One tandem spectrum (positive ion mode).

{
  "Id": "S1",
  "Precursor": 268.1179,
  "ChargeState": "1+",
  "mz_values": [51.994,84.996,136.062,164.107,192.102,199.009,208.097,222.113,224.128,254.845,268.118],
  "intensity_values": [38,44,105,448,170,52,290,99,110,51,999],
  "label": ["","","","C10H14NO+","C11H14NO2+ loss of C2H4O3","","C11H14NO3+ loss of C2H4O2","C12H16NO3+ loss of CH2O2","C12H18NO3+ loss of CO2","","C13H18NO5+ precursor"]
}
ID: Ion C13H18NO5+, likely [M+H]+ of C13H17NO5; structure open. (p = 0.75). RT 21 s.
Ranked candidates for C13H17NO5 [M+H]+: dimethyl 2-[4-(dimethylamino)phenyl]-2-hydroxypropanedioate, COC(=O)C(O)(C(=O)OC)c1ccc(N(C)C)cc1 (9%); COC(=O)C(C)(Cc1cc(OC)cc(C)n1)C(=O)O (4%); none of these (87%)
